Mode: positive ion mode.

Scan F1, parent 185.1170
{67.0542 <2411>[C5H7+] 79.0541 <1523>[C6H7+] 81.0698 <9023>[C6H9+] 84.9596 <1791> 93.0697 <1884>[C7H9+ loss of C3H8O3] 121.1010 <10000> 123.1166 <3071>[C9H15+ loss of CH2O3] 149.0959 <2181>[C10H13O+ loss of 2 H2O] 167.1064 <6860>[C10H15O2+ loss of H2O] 185.1169 <8735>[precursor]}
Annotation: Ion C10H17O3+, likely [M+H]+ of C10H16O3; structure open. Elutes at 44 s.

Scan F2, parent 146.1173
{60.0445 <1749>[C2H6NO+ loss of C5H10O] 69.0699 <3528>[C5H9+ loss of C2H7NO2] 72.0443 <3110>[C3H6NO+ loss of C4H10O] 86.0599 <2288>[C4H8NO+ loss of C3H8O] 86.0963 <10000>[C5H12N+ loss of C2H4O2] 87.0803 <1293>[C5H11O+ loss of C2H5NO] 104.0705 <969>[C4H10NO2+ loss of C3H6] 104.1068 <5239>[C5H14NO+ loss of C2H2O] 128.1068 <4827>[C7H14NO+ loss of H2O] 146.1173 <2245>[precursor]}
Annotation: Composition C7H16NO2+; not identified further. Elutes at 30 s.

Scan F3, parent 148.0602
{84.0443 <10000>[C4H6NO+ loss of CH2O2 + H2O] 84.0806 <900> 85.0475 <376> 102.0548 <3904>[C4H8NO2+ loss of CH2O2] 130.0497 <3474>[C5H8NO3+ loss of H2O] 130.0860 <347> 148.0601 <994>[precursor]}
Annotation: Neutral formula C5H9NO4 ([M+H]+); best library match glutamic acid, SMILES NC(CCC(=O)O)C(=O)O. Elutes at 17 s.

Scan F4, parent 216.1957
{76.0756 <2130>[C3H10NO+] 85.0646 <211>[C5H9O+] 116.1068 <3828>[C6H14NO+] 118.0860 <234>[C5H12NO2+ loss of C7H14] 123.1166 <188>[C9H15+ loss of C3H11NO2] 139.0724 <520> 140.0773 <161> 151.0724 <220> 192.9840 <290> 216.1954 <10000>[precursor]}
Annotation: Ion C12H26NO2+, likely [M+H]+ of C12H25NO2; structure open. Elutes at 16 s.
Ranked candidates for C12H25NO2 [M+H]+: 1-(2-hydroxypropyl)-2,2,6,6-tetramethylpiperidin-4-ol, CC(O)CN1C(C)(C)CC(O)CC1(C)C: 30%; 1-(3-hydroxypropyl)-2,2,6,6-tetramethylpiperidin-4-ol, CC1(C)CC(O)CC(C)(C)N1CCCO (in silico): 8%; 1-(2-methoxyethyl)-2,2,6,6-tetramethylpiperidin-4-ol, COCCN1C(C)(C)CC(O)CC1(C)C: 4%; other: 58%

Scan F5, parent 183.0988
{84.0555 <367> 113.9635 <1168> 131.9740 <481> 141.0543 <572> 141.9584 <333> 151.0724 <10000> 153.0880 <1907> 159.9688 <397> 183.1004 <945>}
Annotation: Composition C6H11N6O+; not identified further. Possibly formed in the source. Elutes at 26 s.

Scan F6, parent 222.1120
{58.0653 <3325>[C3H8N+] 86.0599 <2355>[C4H8NO+] 119.0490 <3188>[C8H7O+] 122.0267 <1092> 136.0755 <1676>[C8H10NO+ loss of C4H6O2] 165.0543 <1427>[C9H9O3+ loss of C3H7N] 175.0867 <1664> 178.1223 <4045>[C11H16NO+ loss of CO2] 181.0854 <1427>[C10H13O3+ loss of C2H3N] 222.1121 <10000>[precursor]}
Annotation: Composition C12H16NO3+; not identified further. Elutes at 22 s.

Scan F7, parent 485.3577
{84.0806 <634>[C5H10N+] 102.0912 <6548>[C5H12NO+] 123.1166 <590>[C9H15+] 128.1068 <507>[C7H14NO+] 184.1693 <5479>[C11H22NO+] 185.1726 <376> 202.1071 <385>[C9H16NO4+] 302.1957 <970>[C15H28NO5+] 385.2690 <659>[C20H37N2O5+] 485.3576 <10000>[precursor]}
Annotation: Ion C26H49N2O6+, likely [M+H]+ of C26H48N2O6; structure open. Elutes at 17 s.
Ranked candidates for C26H48N2O6 [M+H]+: CC1(C)CC(OC(=O)CCC(=O)OC2CC(C)(C)N(CCO)C(C)(C)C2)CC(C)(C)N1CCO: 49%; CCON1C(C)(C)CC(OC(=O)CCC(=O)OC2CC(C)(C)N(OCC)C(C)(C)C2)CC1(C)C: 5%; other: 46%

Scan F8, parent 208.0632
{56.0497 <628>[C3H6N+] 84.9595 <559> 86.0599 <6509>[C4H8NO+] 98.0599 <2668>[C5H8NO+] 120.0805 <557> 127.0387 <617>[C6H7O3+ loss of CH7NOS] 144.0653 <10000>[C6H10NO3+ loss of CH4OS] 166.0526 <916>[C5H12NO3S+ loss of C2H2O] 191.0698 <601> 208.0636 <655>[precursor]}
Annotation: Ion C7H14NO4S+, likely [M+H]+ of C7H13NO4S; structure open. Elutes at 20 s.
Ranked candidates for C7H13NO4S [M+H]+: N-Acetylmethionine sulfoxide, CC(=O)NC(CCS(C)=O)C(=O)O: 19%; other: 81%

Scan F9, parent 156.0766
{95.0602 <637>[C5H7N2+ loss of CH3NO2] 110.0711 <10000>[C5H8N3+ loss of CH2O2] 111.0744 <370> 127.0724 <1949> 139.0725 <927> 156.0764 <2812>[precursor]}
Annotation: Ion C6H10N3O2+, likely [M+H]+ of C6H9N3O2; structure open. Elutes at 17 s.
Ranked candidates for C6H9N3O2 [M+H]+: histidine, NC(Cc1c[nH]cn1)C(=O)O: 47%; other: 53%

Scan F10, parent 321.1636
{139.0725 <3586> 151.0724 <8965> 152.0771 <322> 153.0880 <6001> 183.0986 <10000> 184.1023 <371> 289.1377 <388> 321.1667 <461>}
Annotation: No annotation. Elutes at 29 s.

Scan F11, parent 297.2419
{57.0701 <7827>[C4H9+] 67.0543 <5132>[C5H7+] 69.0698 <6113>[C5H9+] 71.0855 <10000>[C5H11+] 81.0698 <8169>[C6H9+] 83.0853 <6221>[C6H11+] 85.1011 <4695>[C6H13+] 95.0854 <8794>[C7H11+] 109.1009 <5830>[C8H13+] 279.2315 <7119>[C18H31O2+ loss of H2O]}
Annotation: Composition C18H33O3+; not identified further. Elutes at 12 s.

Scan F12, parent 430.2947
{97.0648 <2515>[C6H9O+] 170.1171 <3513>[C9H16NO2+] 182.1171 <2223>[C10H16NO2+] 214.1071 <10000>[C10H16NO4+] 269.1893 <2214> 271.2056 <4426> 394.2750 <1801> 412.2844 <8037>[C26H38NO3+ loss of H2O] 413.2986 <2930> 430.2970 <5010>[precursor]}
Annotation: C26H39NO4, [M+H]+: CCC(C)c1c(O)c(C(=O)C2C3C(C)CC(C)CC3C=CC2C2(C)OC2C)c(O)n1C or an isomer (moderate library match). Elutes at 10 s.

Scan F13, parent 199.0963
{125.0231 <3995>[C6H5O3+ loss of C4H10O] 125.0595 <2451>[C7H9O2+ loss of C3H6O2] 139.0388 <3262>[C7H7O3+ loss of C3H8O] 139.0751 <1797>[C8H11O2+ loss of C2H4O2] 142.0497 <3391> 153.0907 <10000>[C9H13O2+ loss of CH2O2] 157.0493 <8568>[C7H9O4+ loss of C3H6] 180.1015 <2096> 181.0857 <5958>[C10H13O3+ loss of H2O] 199.0963 <5695>[precursor]}
Annotation: Ion C10H15O4+, likely [M+H]+ of C10H14O4; structure open. Elutes at 12 s.

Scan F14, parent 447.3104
{85.0646 <6460>[C5H9O+] 113.0594 <5356>[C6H9O2+] 121.1008 <2458> 161.1322 <5142>[C12H17+] 251.1791 <2561> 269.1895 <7173>[C19H25O+] 287.1999 <10000>[C19H27O2+] 411.2882 <4539>[C27H39O3+ loss of 2 H2O] 429.2991 <7803>[C27H41O4+ loss of H2O] 447.3105 <4504>[precursor]}
Annotation: Composition C27H43O5+; not identified further. Likely class: Steroids and steroid derivatives. Elutes at 12 s.

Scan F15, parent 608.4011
{58.0653 <2164>[C3H8N+] 100.1119 <1781>[C6H14N+] 114.0548 <4683>[C5H8NO2+] 157.0969 <4065>[C7H13N2O2+] 175.1074 <1437>[C7H15N2O3+] 194.1173 <10000>[C11H16NO2+] 271.1646 <1547>[C13H23N2O4+] 453.3060 <8140>[C23H41N4O5+] 481.3010 <6357>[C24H41N4O6+] 608.4001 <4062>[precursor]}
Annotation: Ion C31H54N5O7+, likely [M+H]+ of C31H53N5O7; structure open. Elutes at 26 s.
Ranked candidates for C31H53N5O7 [M+H]+: CCC(C)C1NC(=O)C2CCCN2C(=O)C(C(C)CC)OC(=O)CCNC(=O)C(C)N(C)C(=O)C(C(C)CC)N(C)C1=O: 7%; CCC(C)C1N=C(O)C2CCCN2C(=O)C(CC(C)C)OC(=O)CCN=C(O)C(C)N(C)C(=O)C(C(C)CC)N(C)C1=O: 6%; other: 87%

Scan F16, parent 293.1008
{139.0724 <1127> 174.9909 <1385> 192.9839 <2319> 193.0022 <2661> 210.9943 <1410> 229.0858 <2288>[C14H13O3+ loss of CH2O2 + H2O] 257.0804 <10000>[C15H13O4+ loss of 2 H2O] 258.0842 <937> 275.0912 <3406>[C15H15O5+ loss of H2O] 279.0197 <976>}
Annotation: Composition C15H17O6+; not identified further. Elutes at 20 s.
Ranked candidates for C15H16O6 [M+H]+: Altenuene, COc1cc(O)c2c(c1)C1=CC(O)C(O)CC1(C)OC2=O: 26%; other: 74%

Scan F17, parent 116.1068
{56.0497 <749>[C3H6N+ loss of C3H8O] 57.0337 <1219>[C3H5O+ loss of C3H9N] 57.0701 <2720>[C4H9+ loss of C2H5NO] 69.0698 <1024>[C5H9+ loss of CH5NO] 70.0651 <2812>[C4H8N+ loss of C2H6O] 71.0491 <1205>[C4H7O+ loss of C2H7N] 84.0443 <1195> 98.0599 <836> 98.0963 <793>[C6H12N+ loss of H2O] 116.1068 <10000>[precursor]}
Annotation: Composition C6H14NO+; not identified further. Possibly formed in the source. Elutes at 25 s.

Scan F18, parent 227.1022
{70.0651 <7573>[C4H8N+] 84.0443 <4524>[C4H6NO+] 116.0705 <6807>[C5H10NO2+] 121.0476 <1246> 151.0725 <5708> 165.0880 <2084> 181.0970 <5444>[C9H13N2O2+ loss of CH2O2] 199.0198 <1157> 209.0920 <10000>[C10H13N2O3+ loss of H2O] 227.1042 <4270>[precursor]}
Annotation: Ion C10H15N2O4+, likely [M+H]+ of C10H14N2O4; structure open. Elutes at 30 s.
Ranked candidates for C10H14N2O4 [M+H]+: PyroGlu-Pro, O=C1CCC(C(=O)N2CCCC2C(=O)O)N1: 10%; Cyclo(Pro-Glu), O=C(O)CCC1NC(=O)C2CCCN2C1=O: 4%; other: 86%

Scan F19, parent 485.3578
{84.0807 <621>[C5H10N+] 102.0912 <7051>[C5H12NO+] 123.1167 <520>[C9H15+] 128.1067 <546>[C7H14NO+] 184.1693 <6553>[C11H22NO+] 185.1726 <368> 202.1072 <640>[C9H16NO4+] 302.1956 <985>[C15H28NO5+] 385.2690 <980>[C20H37N2O5+] 485.3577 <10000>[precursor]}
Annotation: Ion C26H49N2O6+, likely [M+H]+ of C26H48N2O6; structure open. Likely class: Piperidines. Elutes at 41 s.
Ranked candidates for C26H48N2O6 [M+H]+: CC1(C)CC(OC(=O)CCC(=O)OC2CC(C)(C)N(CCO)C(C)(C)C2)CC(C)(C)N1CCO: 49%; CCON1C(C)(C)CC(OC(=O)CCC(=O)OC2CC(C)(C)N(OCC)C(C)(C)C2)CC1(C)C: 5%; other: 46%

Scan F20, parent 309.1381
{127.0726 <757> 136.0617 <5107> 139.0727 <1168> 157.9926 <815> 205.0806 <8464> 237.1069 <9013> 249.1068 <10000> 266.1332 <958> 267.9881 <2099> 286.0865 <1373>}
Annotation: Unknown. Elutes at 39 s.

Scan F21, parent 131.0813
{67.0544 <870> 69.0700 <1334> 85.0759 <7271>[C4H9N2+ loss of CH2O2] 86.0599 <1929>[C4H8NO+ loss of CH3NO] 89.0594 <927>[C4H9O2+ loss of CH2N2] 90.0548 <3916>[C3H8NO2+ loss of C2H3N] 95.0853 <1857> 103.0541 <2810> 114.0548 <2260>[C5H8NO2+ loss of NH3] 131.0808 <10000>[precursor]}
Annotation: Composition C5H11N2O2+; not identified further. Elutes at 11 s.

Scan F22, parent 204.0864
{86.0599 <8979>[C4H8NO+] 86.0963 <3657>[C5H12N+] 87.0439 <1603>[C4H7O2+] 101.0232 <986>[C4H5O3+] 102.0912 <575>[C5H12NO+] 140.0704 <10000>[C7H10NO2+ loss of CH2O2 + H2O] 168.0652 <6304>[C8H10NO3+ loss of 2 H2O] 185.9895 <517> 186.0758 <5112>[C8H12NO4+ loss of H2O] 204.0859 <753>[precursor]}
Annotation: Ion C8H14NO5+, likely [M+H]+ of C8H13NO5; structure open. Elutes at 24 s.
Ranked candidates for C8H13NO5 [M+H]+: 4-(3-carboxypropylamino)-4-oxobutanoic acid, O=C(O)CCCNC(=O)CCC(=O)O (in silico): 18%; other: 82%

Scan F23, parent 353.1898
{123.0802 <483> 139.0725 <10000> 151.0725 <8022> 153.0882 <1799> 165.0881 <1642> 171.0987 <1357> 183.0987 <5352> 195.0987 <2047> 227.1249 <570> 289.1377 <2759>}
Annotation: Unknown. Elutes at 39 s.

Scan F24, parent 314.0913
{97.0283 <4819>[C5H5O2+] 118.0860 <303> 136.0616 <10000>[C5H6N5+] 143.0159 <381>[C6H7O2S+] 164.0564 <466>[C6H6N5O+] 179.0370 <329> 192.9839 <393> 296.0807 <529> 314.0908 <1697>[precursor]}
Annotation: Formula C11H15N5O4S, ion [M+H]+. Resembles 5'-Deoxy-5'-(methylsulfinyl)adenosine (CS(=O)CC1OC(n2cnc3c(N)ncnc32)C(O)C1O) but not peak for peak; possibly an isomer. Elutes at 18 s.

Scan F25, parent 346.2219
{62.0602 <484>[C2H8NO+] 81.0697 <564>[C6H9+] 84.0808 <396> 102.0912 <10000>[C5H12NO+] 123.1166 <1879>[C9H15+] 128.1069 <421>[C7H14NO+] 145.0495 <591>[C6H9O4+] 206.1020 <450>[C8H16NO5+] 246.1334 <1753>[C11H20NO5+] 346.2216 <9268>[precursor]}
Annotation: Composition C17H32NO6+; not identified further. Elutes at 45 s.

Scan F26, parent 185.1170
{67.0543 <2639>[C5H7+] 81.0698 <10000>[C6H9+] 84.9596 <6528> 93.0698 <2067>[C7H9+ loss of C3H8O3] 102.0913 <4890> 121.1011 <9951> 123.1167 <3225>[C9H15+ loss of CH2O3] 149.0959 <2108>[C10H13O+ loss of 2 H2O] 167.1066 <6577>[C10H15O2+ loss of H2O] 185.1168 <8491>[precursor]}
Annotation: Ion C10H17O3+, likely [M+H]+ of C10H16O3; structure open. Elutes at 15 s.

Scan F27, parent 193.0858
{86.0599 <1523> 95.0490 <1167>[C6H7O+ loss of C5H6O2] 98.0963 <673> 105.0697 <1920>[C8H9+ loss of C3H4O3] 133.0646 <1775>[C9H9O+ loss of C2H4O2] 134.0596 <727> 153.0404 <4014> 161.0594 <10000>[C10H9O2+ loss of CH4O] 162.0628 <632> 174.1486 <2449>}
Annotation: Composition C11H13O3+; not identified further. Elutes at 21 s.

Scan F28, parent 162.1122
{60.0809 <1340>[C3H10N+] 84.0442 <456>[C4H6NO+ loss of C3H10O2] 98.0599 <361>[C5H8NO+ loss of C2H8O2] 102.0548 <441>[C4H8NO2+ loss of C3H8O] 102.0912 <406>[C5H12NO+ loss of C2H4O2] 103.0388 <1687>[C4H7O3+ loss of C3H9N] 116.0704 <410>[C5H10NO2+ loss of C2H6O] 126.0547 <351> 144.0653 <751> 162.1121 <10000>[precursor]}
Annotation: Composition C7H16NO3+; not identified further. Elutes at 18 s.

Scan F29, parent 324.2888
{57.0700 <1042>[C4H9+] 62.0602 <10000>[C2H8NO+] 69.0698 <1241>[C5H9+] 71.0854 <980>[C5H11+] 81.0697 <1760>[C6H9+] 83.0854 <1050>[C6H11+] 95.0852 <1809>[C7H11+] 165.0657 <2981> 276.9949 <6431> 324.2880 <2075>[precursor]}
Annotation: N-acylethanolamine; NAE 18:2; C20H37NO2; [M+H]+. The chain is known only by its carbons and double bonds. Elutes at 11 s.

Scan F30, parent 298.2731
{57.0701 <10000>[C4H9+] 69.0699 <6631>[C5H9+] 71.0855 <8779>[C5H11+] 81.0696 <5439>[C6H9+] 83.0854 <5366>[C6H11+] 85.1009 <5127>[C6H13+] 95.0853 <7261>[C7H11+] 97.1010 <4028>[C7H13+] 109.1008 <4514>[C8H13+] 257.2472 <6182>[C16H33O2+ loss of C2H3N]}
Annotation: Composition C18H36NO2+; not identified further. Elutes at 10 s.

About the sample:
Source: Alternaria
Mass spectrometer: Q Exactive
Preparation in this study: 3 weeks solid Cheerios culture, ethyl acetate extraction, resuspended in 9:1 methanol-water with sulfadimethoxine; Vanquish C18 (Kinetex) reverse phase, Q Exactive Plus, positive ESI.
Extract: ethyl acetate
Method: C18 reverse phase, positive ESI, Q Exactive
Material: fungal culture extract
Time: 3 weeks
Data set: Chemical and Genetic Fungal Diversity
